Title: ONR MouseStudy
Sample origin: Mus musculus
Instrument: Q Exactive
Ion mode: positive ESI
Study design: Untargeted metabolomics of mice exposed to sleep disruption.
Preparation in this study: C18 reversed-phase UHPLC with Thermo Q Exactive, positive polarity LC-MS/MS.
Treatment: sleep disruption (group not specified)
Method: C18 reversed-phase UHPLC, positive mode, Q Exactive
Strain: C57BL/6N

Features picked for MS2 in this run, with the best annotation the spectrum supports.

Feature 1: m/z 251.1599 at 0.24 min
70.0654:12[C4H8N+] 72.0810:100[C4H10N+] 73.0844:5 74.0603:7[C3H8NO+] 84.0444:6[C4H6NO+] 84.0809:42[C5H10N+] 84.9597:5 90.0550:6[C3H8NO2+] 95.0603:10[C5H7N2+] 102.0549:36[C4H8NO2+] 104.1070:8[C5H14NO+] 130.0041:12 130.0861:12[C6H12NO2+] 131.0006:18 143.0188:6 144.0199:16 145.0160:23 147.0138:8 148.0150:21 149.0109:29 162.0307:9 163.0266:14 167.0817:5[C8H11N2O2+] 188.0913:7[C8H14NO4+] 190.0258:14 191.0215:23 198.1122:22[C10H16NO3+] 215.1390:13[C10H19N2O3+] 216.0874:11 216.1230:19[C10H18NO4+] 218.9838:5 233.1493:11[C10H21N2O4+] 234.0974:26 234.1326:11[C10H20NO5+] 236.0524:19 251.1599:52[precursor]
Assignment: Ion C10H23N2O5+, likely [M+H]+ of C10H22N2O5; structure open.
Chance of each structure for C10H22N2O5 [M+H]+: NCCCCNCC(=O)C(O)C(O)C(O)CO (in silico) (0.06); NCCCCNCC1(O)OCC(O)C(O)C1O (in silico) (0.05); something else (0.89)

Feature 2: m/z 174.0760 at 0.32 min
55.0546:2 60.0560:4 68.0497:1 70.0653:10[C4H8N+] 72.0810:2 82.0652:15[C5H8N+] 83.0604:1 84.0444:4[C4H6NO+] 84.0808:1 99.0552:2 100.0756:2 102.0548:1 105.0032:2 111.0552:3 112.0755:3 114.0548:7[C5H8NO2+] 115.0865:2 116.0705:9[C5H10NO2+] 127.0501:2 128.0704:100[C6H10NO2+] 128.1063:1 129.0654:3 129.0737:7 130.0497:4 130.0972:1 133.0342:1 156.1017:1 157.0606:4 158.0924:1 174.0759:22[precursor]
Assignment: Ion C7H12NO4+, likely [M+H]+ of C7H11NO4; structure open.
Chance of each structure for C7H11NO4 [M+H]+: 2,6-Piperidinedicarboxylic acid, O=C(O)C1CCCC(C(=O)O)N1 (0.14); something else (0.86)

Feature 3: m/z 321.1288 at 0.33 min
70.0654:16[C4H8N+] 72.0811:9[C4H10N+] 84.0445:23[C4H6NO+] 84.0809:100[C5H10N+] 86.0601:11[C4H8NO+] 88.0394:11[C3H6NO2+] 98.0600:12[C5H8NO+] 101.0597:16[C5H9O2+] 102.0550:14[C4H8NO2+] 112.0756:17[C6H10NO+] 114.0549:26[C5H8NO2+] 116.0705:15[C5H10NO2+] 118.0862:47[C5H12NO2+] 126.0549:43[C6H8NO2+] 128.0705:11[C6H10NO2+] 130.0498:11[C5H8NO3+] 130.0862:72[C6H12NO2+] 132.0657:10[C5H10NO3+] 138.0549:9[C7H8NO2+] 140.0706:18[C7H10NO2+] 144.0655:13[C6H10NO3+] 147.1127:52[C6H15N2O2+] 148.0603:11[C5H10NO4+] 157.0972:17[C7H13N2O2+] 158.0812:65[C7H12NO3+] 178.0710:47[C6H12NO5+] 184.0600:14[C8H10NO4+] 185.0919:11[C8H13N2O3+] 202.0708:20[C8H12NO5+] 204.0861:11[C8H14NO5+] 212.0915:16[C10H14NO4+] 240.0863:14[C11H14NO5+] 257.1127:15[C11H17N2O5+] 258.0957:9 303.1180:35[C12H19N2O7+] 321.1287:63[precursor]
Assignment: Ion C12H21N2O8+, likely [M+H]+ of C12H20N2O8; structure open.
Chance of each structure for C12H20N2O8 [M+H]+: Mugineic acid, O=C(O)C(O)CCNC(C(=O)O)C(O)CN1CCC1C(=O)O (0.14); something else (0.86)

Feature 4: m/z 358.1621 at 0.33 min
68.0498:8[C4H6N+] 70.0290:3 70.0654:11[C4H8N+] 84.0445:5[C4H6NO+] 84.0809:18[C5H10N+] 85.0285:3 86.0601:100[C4H8NO+] 87.0633:4 102.0548:3 110.0712:6[C5H8N3+] 112.0504:3 114.0549:24[C5H8NO2+] 114.0661:12[C4H8N3O+] 116.0706:5[C5H10NO2+] 118.0861:4[C5H12NO2+] 129.1022:15[C6H13N2O+] 130.0499:3 130.0861:6[C6H12NO2+] 132.0655:42[C5H10NO3+] 132.1022:3 142.0498:24[C6H8NO3+] 143.0813:5[C6H11N2O2+] 156.0767:4 171.0764:4 178.0979:3 199.1075:14[C9H15N2O3+] 209.0916:3 226.1182:4[C10H16N3O3+] 227.1025:22[C10H15N2O4+] 228.1064:3 241.1308:3 244.1292:3 245.1128:100[C10H17N2O5+] 246.1159:12 325.1028:3 358.1610:63[precursor]
Assignment: Ion C15H24N3O7+, likely [M+H]+ of C15H23N3O7; structure open. Class: Carboxylic acids and derivatives.
Chance of each structure for C15H23N3O7 [M+H]+: O=C(O)C1CC(O)CN1C(=O)C1CC(O)CN1C(=O)C1CC(O)CN1 (0.23); CCC(=O)NCC(=O)N1CC(O)CC1C(=O)N1CC(O)CC1C(=O)O (in silico) (0.04); something else (0.73)

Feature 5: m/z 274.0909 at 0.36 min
70.0654:10[C4H8N+] 81.0336:4 84.0445:17[C4H6NO+] 84.0809:4 88.0393:3 97.0284:70[C5H5O2+] 98.0316:4 109.0284:14[C6H5O2+] 113.0708:2 114.0549:10[C5H8NO2+] 114.0661:4 115.0866:3 116.0705:3 125.0708:5 127.0389:6[C6H7O3+] 130.0498:100[C5H8NO3+] 131.0532:6 134.0447:2 137.0457:6 141.0656:3 142.0498:19[C6H8NO3+] 154.0498:8[C7H8NO3+] 159.0764:5 164.0705:9[C9H10NO2+] 174.9913:5 180.0654:2 192.0653:18[C10H10NO3+] 193.0014:2 210.0737:3 226.0710:16[C10H12NO5+] 227.0740:2 228.0986:6 238.0708:51[C11H12NO5+] 239.0744:7 256.0808:18[C11H14NO6+] 257.0844:3
Assignment: Composition C11H16NO7+; not identified further. Class: Carboxylic acids and derivatives.
Chance of each structure for C11H17NO8 [M+H-H2O]+: N-Fructosyl pyroglutamate, O=C(O)C1CCC(=O)N1CC1(O)OC(CO)C(O)C1O (0.12); O=C(O)C1CCC(=O)N1CC1(O)OCC(O)C(O)C1O (0.07); O=C(CN1C(=O)CCC1C(=O)O)C(O)C(O)C(O)CO (0.04); something else (0.77)

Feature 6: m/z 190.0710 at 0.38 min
55.0547:1 70.0654:1[C4H8N+] 72.0810:3[C4H10N+] 84.0444:30[C4H6NO+] 84.0808:3[C5H10N+] 85.0477:1 86.0601:2[C4H8NO+] 86.0964:1 88.0394:1[C3H6NO2+] 90.0549:2 98.0964:2 101.0597:4[C5H9O2+] 102.0549:19[C4H8NO2+] 112.0756:3[C6H10NO+] 118.0861:2[C5H12NO2+] 121.9661:1 126.0913:5 130.0497:100[C5H8NO3+] 130.0860:2 131.0533:6 144.0654:4[C6H10NO3+] 144.1018:16 145.1060:1 148.0602:16[C5H10NO4+] 149.0639:1 154.0497:1[C7H8NO3+] 154.0861:1 172.0603:3[C7H10NO4+] 172.0967:2
Assignment: Putatively N-acetyl-dl-glutamic acid (C7H11NO5, [M+H]+): N(C(C)=O)C(CCC(=O)O)C(=O)O

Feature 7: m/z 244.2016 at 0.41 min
69.0338:2 70.0291:3 70.0654:10[C4H8N+] 72.0446:2 72.0810:5[C4H10N+] 84.0445:6[C4H6NO+] 84.0809:10[C5H10N+] 86.0601:6[C4H8NO+] 86.0965:12[C5H12N+] 98.0598:2 100.0756:97[C5H10NO+] 101.0789:5 102.0548:2 114.0551:2 114.0913:73[C6H12NO+] 115.0866:2 115.0947:5 116.0705:16[C5H10NO2+] 127.0866:2 128.0705:3 128.1069:12[C7H14NO+] 129.1021:4[C6H13N2O+] 130.0499:2 130.0861:2 132.0654:17 140.0708:2 145.1336:2 147.1127:2 171.1494:2 181.0974:2 198.1246:3 209.0926:2 226.1914:2 227.1026:8 227.1753:6[C12H23N2O2+] 244.2017:100[precursor]
Assignment: Composition C12H26N3O2+; not identified further.

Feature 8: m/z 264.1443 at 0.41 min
69.0338:3 70.0654:6[C4H8N+] 74.0603:3 84.0445:4 84.0809:9[C5H10N+] 85.0284:5[C4H5O2+] 86.0965:41[C5H12N+] 87.0316:3 88.0393:7[C3H6NO2+] 97.0284:3 98.0964:5[C6H12N+] 114.0548:4[C5H8NO2+] 115.0389:4 116.0706:3 122.0712:47 123.9641:8 127.0865:4 128.1069:4 131.0577:13 132.1018:12[C6H14NO2+] 144.0477:12 144.1020:3 164.1070:4[C10H14NO+] 175.0865:3 182.1174:17[C10H16NO2+] 183.0764:6 200.1280:100[C10H18NO3+] 201.1315:12 210.1126:4 218.1387:28[C10H20NO4+] 219.1419:3 228.1229:46[C11H18NO4+] 229.1262:7 246.1334:81[C11H20NO5+] 247.1364:12 264.1418:7[precursor]
Assignment: Ion C11H22NO6+, likely [M+H]+ of C11H21NO6; structure open.
Chance of each structure for C11H21NO6 [M+H]+: CC(C)CC(NCC(=O)C(O)C(O)CO)C(=O)O (0.19); CC(C)CC(NCC1(O)OCC(O)C1O)C(=O)O (in silico) (0.06); something else (0.75)

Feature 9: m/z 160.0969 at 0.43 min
55.9349:2 57.0340:2 59.0496:2 60.0812:2 69.0338:2 69.0702:5[C5H9+] 70.0654:6[C4H8N+] 72.0810:5[C4H10N+] 72.9373:2 79.0544:5[C6H7+] 84.0808:3 86.0601:15[C4H8NO+] 86.0965:13[C5H12N+] 90.9476:2 96.0807:3 97.0648:13[C6H9O+] 98.0600:70[C5H8NO+] 99.0553:10 99.0632:4 100.0756:11[C5H10NO+] 101.0597:17[C5H9O2+] 112.0756:2 113.9636:9 114.0913:2 114.1277:6 118.0861:2 124.0756:11[C7H10NO+] 125.0597:11[C7H9O2+] 128.9505:2 131.9742:3 142.0862:100[C7H12NO2+] 142.1225:13 143.0704:11[C7H11O3+] 143.0896:9 143.1263:2 160.0966:32[precursor]
Assignment: Ion C7H14NO3+, likely [M+H]+ of C7H13NO3; structure open.
Chance of each structure for C7H13NO3 [M+H]+: 1-(2,3-dihydroxypropyl)pyrrolidin-2-one, O=C1CCCN1CC(O)CO (in silico) (0.19); something else (0.81)

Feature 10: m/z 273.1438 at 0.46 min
56.0500:6[C3H6N+] 70.0654:35[C4H8N+] 72.0810:22[C4H10N+] 84.0445:24[C4H6NO+] 84.0809:34[C5H10N+] 86.0966:22[C5H12N+] 97.0285:14[C5H5O2+] 98.0600:14[C5H8NO+] 102.0549:6[C4H8NO2+] 110.0601:7[C6H8NO+] 110.0713:5 112.0756:6[C6H10NO+] 113.0600:5[C6H9O2+] 114.0663:16 116.0707:18[C5H10NO2+] 126.0549:9[C6H8NO2+] 128.0706:7[C6H10NO2+] 129.1021:10[C6H13N2O+] 130.0499:17[C5H8NO3+] 130.0863:11[C6H12NO2+] 142.0499:6[C6H8NO3+] 147.0919:8[C9H11N2+] 147.1126:5[C6H15N2O2+] 165.1020:8[C9H13N2O+] 175.1194:11 177.1023:15[C10H13N2O+] 191.1178:8[C11H15N2O+] 201.1021:5[C12H13N2O+] 219.1131:22[C12H15N2O2+] 226.1210:5 237.1235:20[C12H17N2O3+] 238.0709:8 254.1000:7 255.1338:39[C12H19N2O4+] 256.1322:6 273.1443:100[precursor]
Assignment: Ion C12H21N2O5+, likely [M+H]+ of C12H20N2O5; structure open.
Chance of each structure for C12H20N2O5 [M+H]+: NC(CCCCC(=O)O)C(=O)N1CCCC1C(=O)O (0.11); something else (0.89)

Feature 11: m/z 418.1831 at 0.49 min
70.0289:9[C3H4NO+] 70.0654:38[C4H8N+] 72.0811:48[C4H10N+] 84.0445:14[C4H6NO+] 84.0809:100[C5H10N+] 86.0965:29[C5H12N+] 88.0393:10[C3H6NO2+] 101.0710:7[C4H9N2O+] 102.0550:11[C4H8NO2+] 110.0714:21[C5H8N3+] 116.0706:66[C5H10NO2+] 118.0862:10[C5H12NO2+] 129.1021:18[C6H13N2O+] 130.0499:14[C5H8NO3+] 130.0863:12[C6H12NO2+] 133.0610:6[C4H9N2O3+] 156.0767:8[C6H10N3O2+] 159.0765:7[C6H11N2O3+] 160.0755:8[C10H10NO+] 164.0699:8[C9H10NO2+] 173.0560:11[C6H9N2O4+] 182.0805:7[C9H12NO3+] 185.0556:9[C7H9N2O4+] 187.0717:9[C7H11N2O4+] 187.1077:17[C8H15N2O3+] 198.0748:10 201.1231:8[C9H17N2O3+] 212.0911:30[C10H14NO4+] 231.0613:22[C8H11N2O6+] 240.0861:30[C11H14NO5+] 244.1655:24[C11H22N3O3+] 256.0916:7[C10H14N3O5+] 258.0969:14[C11H16NO6+] 275.1250:12[C11H19N2O6+] 302.0975:12[C11H16N3O7+] 418.1815:36[precursor]
Assignment: Ion C17H28N3O9+, likely [M+H]+ of C17H27N3O9; structure open.

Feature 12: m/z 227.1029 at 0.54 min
70.0654:34[C4H8N+ pyrrolinium (proline/pyrrolidine immonium)] 71.0687:1 74.0239:2 84.0444:58[C4H6NO+] 84.0808:2[C5H10N+] 85.0477:2 86.0964:1[C5H12N+] 96.0443:1 110.0600:2[C6H8NO+] 111.0440:2 114.0548:2 116.0705:100[C5H10NO2+] 117.0739:6 124.0392:1 132.0765:1 136.0757:2[C8H10NO+] 138.0549:5[C7H8NO2+] 139.0388:18[C7H7O3+] 154.0498:8[C7H8NO3+] 156.0655:2 162.0551:1[C9H8NO2+] 167.0702:2[C9H11O3+] 168.0289:2 180.0653:1[C9H10NO3+] 181.0970:13[C9H13N2O2+] 182.0446:6[C8H8NO4+] 182.1004:1 186.0394:2 200.0551:3 209.0920:9[C10H13N2O3+] 210.0948:1 227.1026:23[precursor]
Assignment: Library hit: PyroGlu-Pro; C10H14N2O4; [M+H]+; O=C1CCC(C(=O)N2CCCC2C(=O)O)N1.

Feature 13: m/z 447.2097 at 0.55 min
69.0701:4[C5H9+] 70.0653:8[C4H8N+] 72.0810:8[C4H10N+] 84.0444:13[C4H6NO+] 84.0808:11[C5H10N+] 86.0965:100[C5H12N+] 87.0998:6 90.0549:16[C3H8NO2+] 102.0548:15[C4H8NO2+] 110.0712:11[C5H8N3+] 116.0705:11[C5H10NO2+] 120.0806:11[C8H10N+] 129.1018:5[C6H13N2O+] 130.0499:4[C5H8NO3+] 130.0864:4 138.0549:3 148.0601:4[C5H10NO4+] 155.0814:5[C7H11N2O2+] 166.0861:10[C9H12NO2+] 181.0603:7[C8H9N2O3+] 183.1126:12[C9H15N2O2+] 199.0708:5[C8H11N2O4+] 201.0868:60[C8H13N2O4+] 201.1231:20[C9H17N2O3+] 202.0900:5 217.0821:23[C8H13N2O5+] 219.0976:14[C8H15N2O5+] 229.1181:32[C10H17N2O4+] 230.1215:4 235.1187:12 245.0766:25[C9H13N2O6+] 253.1295:6 316.1138:5[C12H18N3O7+] 334.1244:9[C12H20N3O8+] 358.1613:9[C15H24N3O7+] 447.2112:8[precursor]
Assignment: Ion C18H31N4O9+, likely [M+H]+ of C18H30N4O9; structure open.
Chance of each structure for C18H30N4O9 [M+H]+: CCC(C)C(N)C(=O)NC(CC(=O)O)C(=O)NC(CCC(=O)O)C(=O)NC(C)C(=O)O (in silico) (0.15); something else (0.85)

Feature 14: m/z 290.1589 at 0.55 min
60.0812:26[C3H10N+] 70.0654:15[C4H8N+] 72.0810:17[C4H10N+] 83.0491:5[C5H7O+] 84.0443:6[C4H6NO+] 84.0809:25[C5H10N+] 85.0285:98[C4H5O2+] 86.0965:28[C5H12N+] 100.0756:11[C5H10NO+] 101.0597:16[C5H9O2+] 102.0549:5[C4H8NO2+] 110.0713:6 111.0440:52[C6H7O2+] 116.0706:10[C5H10NO2+] 118.0862:5[C5H12NO2+] 120.0809:4[C8H10N+] 123.0440:8[C7H7O2+] 126.0220:7 127.0389:10[C6H7O3+] 128.0704:5[C6H10NO2+] 129.0545:30[C6H9O3+] 129.1022:4 130.0860:7[C6H12NO2+] 143.1179:15 144.1019:9[C7H14NO2+] 146.0809:11[C6H12NO3+] 147.0651:16[C6H11O4+] 156.0768:6 165.0546:7 173.1285:6 186.0220:9 187.1437:5 213.0756:30[C10H13O5+] 231.0862:18[C10H15O6+] 243.0442:5 290.1594:100[precursor]
Assignment: [M+H]+ of CAR 6:1;O2, C13H23NO6 (rule-based lipid annotation).

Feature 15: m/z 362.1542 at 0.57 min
56.0500:7[C3H6N+] 70.0291:8[C3H4NO+] 70.0654:27[C4H8N+] 72.0810:27[C4H10N+] 84.0446:14[C4H6NO+] 84.0809:24[C5H10N+] 86.0965:88[C5H12N+] 87.0999:6 88.0394:11[C3H6NO2+] 102.0549:11[C4H8NO2+] 104.0528:8 110.0712:9[C5H8N3+] 111.0440:7[C6H7O2+] 116.0706:14[C5H10NO2+] 118.0861:11[C5H12NO2+] 120.0804:5[C8H10N+] 129.1025:8[C6H13N2O+] 130.0496:12[C5H8NO3+] 130.0862:8[C6H12NO2+] 133.0608:6[C4H9N2O3+] 141.1020:6[C7H13N2O+] 143.1179:5[C7H15N2O+] 151.0390:19[C8H7O3+] 155.1178:6[C8H15N2O+] 156.1018:5[C8H14NO2+] 158.0445:6[C6H8NO4+] 182.0445:5[C8H8NO4+] 183.1130:8[C9H15N2O2+] 187.1443:13[C9H19N2O2+] 199.0714:5[C8H11N2O4+] 201.1232:100[C9H17N2O3+] 202.1266:11 215.1389:8[C10H19N2O3+] 217.0833:6 229.1178:20[C10H17N2O4+] 245.0762:7[C9H13N2O6+]
Assignment: Ion C14H24N3O8+, likely [M+H]+ of C14H23N3O8; structure open.

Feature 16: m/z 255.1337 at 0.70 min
69.0703:11[C5H9+] 70.0654:48[C4H8N+] 72.0811:28[C4H10N+] 81.0337:15[C5H5O+] 84.0445:19[C4H6NO+] 84.0809:80[C5H10N+] 85.0648:12[C5H9O+] 86.0968:18[C5H12N+] 110.0713:16 116.0704:14[C5H10NO2+] 120.0809:21[C8H10N+] 126.0550:28[C6H8NO2+] 127.0389:78[C6H7O3+] 129.1022:15[C6H13N2O+] 130.0498:31[C5H8NO3+] 130.0865:18[C6H12NO2+] 140.0341:31[C6H6NO3+] 142.0479:14 148.1119:11[C10H14N+] 174.0216:20 175.1229:15[C11H15N2+] 181.0494:14[C9H9O4+] 192.0650:19[C10H10NO3+] 192.1013:14[C11H14NO2+] 210.1122:28[C11H16NO3+] 211.1059:13 219.1134:13[C12H15N2O2+] 227.1395:13[C11H19N2O3+] 232.9292:20 236.0667:17 236.0917:13 237.1246:23[C12H17N2O3+] 237.1592:37 238.0716:15 238.1085:15[C12H16NO4+] 255.1327:100[precursor]
Assignment: Composition C12H19N2O4+; not identified further. Another ion of the same compound would help confirm this.

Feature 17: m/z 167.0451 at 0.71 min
69.0702:8 70.0655:1 84.0808:2 84.9598:21 94.0286:2 102.9703:4 104.0131:2 108.0443:3 112.0392:2 112.0757:2 120.0807:8 120.9809:2 121.0396:2 121.0839:1 122.0234:2 124.0868:1 140.0341:95[C6H6NO3+] 140.0704:9 141.0377:6 149.0344:1 150.0549:1 167.0451:100[precursor]
Assignment: Ion C7H7N2O3+, likely [M+H]+ of C7H6N2O3; structure open.
Chance of each structure for C7H6N2O3 [M+H]+: 6-carbamoylpyridine-2-carboxylic acid, NC(=O)c1cccc(C(=O)O)n1 (0.12); 2-carbamoylpyridine-4-carboxylic acid, NC(=O)c1cc(C(=O)O)ccn1 (0.08); something else (0.80)

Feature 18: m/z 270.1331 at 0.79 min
57.0702:1 67.0546:3[C5H7+] 70.0654:5[C4H8N+] 71.0493:1[C4H7O+] 72.0810:2[C4H10N+] 74.0601:1[C3H8NO+] 81.0697:1 84.0444:2[C4H6NO+] 84.0809:5[C5H10N+] 85.0649:12[C5H9O+] 86.0966:4[C5H12N+] 95.0491:1[C6H7O+] 110.0714:2 116.0704:2[C5H10NO2+] 120.0806:2[C8H10N+] 122.0963:1[C8H12N+] 125.0472:2 127.0389:2[C6H7O3+] 128.1072:2[C7H14NO+] 129.1024:1 136.0755:1 140.0706:28[C7H10NO2+] 141.0739:2 148.1122:2[C10H14N+] 149.0598:1[C9H9O2+] 183.1490:2 211.1444:5 217.0981:1 221.0919:1 223.0040:1 224.0923:1 224.1281:24[C12H18NO3+] 225.1324:4 230.0428:2 253.1182:2 270.1331:100[precursor]
Assignment: Composition C13H20NO5+; not identified further. Another ion of the same compound would help confirm this.
